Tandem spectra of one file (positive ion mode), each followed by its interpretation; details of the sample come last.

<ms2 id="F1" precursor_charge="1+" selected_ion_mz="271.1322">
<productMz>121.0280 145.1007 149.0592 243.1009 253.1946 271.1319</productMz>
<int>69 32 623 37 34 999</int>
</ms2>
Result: C17H19O3+; most likely C17H18O3 as [M+H]+. No structure assigned. Eluted at 11.3 min.
Fragment ions: 121.0280 = C7H5O2+; 145.1007 = C11H13+; 149.0592 = C9H9O2+; 243.1009 = C15H15O3+ (C2H4 lost); 271.1319 = C17H19O3+ precursor
Structure candidates for C17H18O3 [M+H]+, most likely first: bis(4-ethoxyphenyl)methanone, CCOc1ccc(C(=O)c2ccc(OCC)cc2)cc1 (0.58); bis(3-ethyl-4-hydroxyphenyl)methanone, CCc1cc(C(=O)c2ccc(O)c(CC)c2)ccc1O (0.03); something else (0.39)

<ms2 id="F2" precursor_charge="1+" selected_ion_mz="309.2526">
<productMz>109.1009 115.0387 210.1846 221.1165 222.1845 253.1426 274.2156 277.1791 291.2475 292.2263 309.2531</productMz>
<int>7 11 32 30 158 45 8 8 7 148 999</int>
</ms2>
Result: The ion is C18H33N2O2+. Eluted at 11.6 min.
Fragment ions: 109.1009 = C8H13+; 210.1846 = C13H24NO+ (C5H9NO lost); 222.1845 = C14H24NO+ (C4H9NO lost); 274.2156 = C18H28NO+ (H2O + NH3 lost); 292.2263 = C18H30NO2+ (NH3 lost); 309.2531 = C18H33N2O2+ precursor

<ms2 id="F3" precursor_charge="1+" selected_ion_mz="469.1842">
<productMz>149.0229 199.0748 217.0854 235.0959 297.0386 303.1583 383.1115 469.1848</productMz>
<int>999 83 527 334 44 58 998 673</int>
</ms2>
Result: Ion formula probably C26H29O8+. Eluted at 11.9 min.
Fragment ions: 149.0229 = C8H5O3+; 199.0748 = C13H11O2+; 217.0854 = C13H13O3+; 235.0959 = C13H15O4+; 297.0386 = C16H9O6+; 303.1583 = C18H23O4+; 383.1115 = C21H19O7+ (C5H10O lost); 469.1848 = C26H29O8+ precursor

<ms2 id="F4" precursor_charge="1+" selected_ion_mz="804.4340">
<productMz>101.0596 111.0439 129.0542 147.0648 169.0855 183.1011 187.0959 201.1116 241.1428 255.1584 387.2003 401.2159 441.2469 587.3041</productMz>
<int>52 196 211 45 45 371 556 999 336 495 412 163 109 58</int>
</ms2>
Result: C39H66NO16+; most likely C39H62O16 as [M+NH4]+. No structure assigned. Eluted at 12.0 min.
Fragment ions: 101.0596 = C5H9O2+; 111.0439 = C6H7O2+; 129.0542 = C6H9O3+; 147.0648 = C6H11O4+; 169.0855 = C9H13O3+; 183.1011 = C10H15O3+; 187.0959 = C9H15O4+; 201.1116 = C10H17O4+; 241.1428 = C13H21O4+; 255.1584 = C14H23O4+; 387.2003 = C19H31O8+; 401.2159 = C20H33O8+; 441.2469 = C23H37O8+; 587.3041 = C29H47O12+

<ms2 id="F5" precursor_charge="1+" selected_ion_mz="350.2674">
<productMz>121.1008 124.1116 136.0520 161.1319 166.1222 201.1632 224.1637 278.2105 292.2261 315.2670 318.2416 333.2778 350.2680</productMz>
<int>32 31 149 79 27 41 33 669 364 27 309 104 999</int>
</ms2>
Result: The ion is C21H36NO3+. Eluted at 12.2 min.
Fragment ions: 121.1008 = C9H13+; 124.1116 = C8H14N+; 136.0520 = C8H8O2+•; 161.1319 = C12H17+; 166.1222 = C10H16NO+; 201.1632 = C15H21+; 224.1637 = C13H22NO2+; 278.2105 = C17H28NO2+ (C4H8O lost); 292.2261 = C18H30NO2+ (C3H6O lost); 318.2416 = C20H32NO2+ (CH4O lost); 350.2680 = C21H36NO3+ precursor
Structure candidates for C21H35NO3 [M+H]+, most likely first: COC1CC2(C)C3CCC4(C)C(=NO)CCC4C3CCC2(C)CC1O (0.07); COC1CCC23CCC(C)C(C)(C(O)CC(C)(CC=N)C(=O)C2C)C13 (0.04); something else (0.89)

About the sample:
Sample origin: Homo sapiens
Acquired on: LTQ Orbitrap Velos
Preparation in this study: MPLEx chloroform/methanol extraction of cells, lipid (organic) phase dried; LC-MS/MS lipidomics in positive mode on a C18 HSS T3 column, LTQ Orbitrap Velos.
Run details: material: primary lung fibroblasts; time: 0 h; method: lipidomics LC-MS/MS, HSST3 column, positive mode; treatment: icMERS-CoV infection
Study: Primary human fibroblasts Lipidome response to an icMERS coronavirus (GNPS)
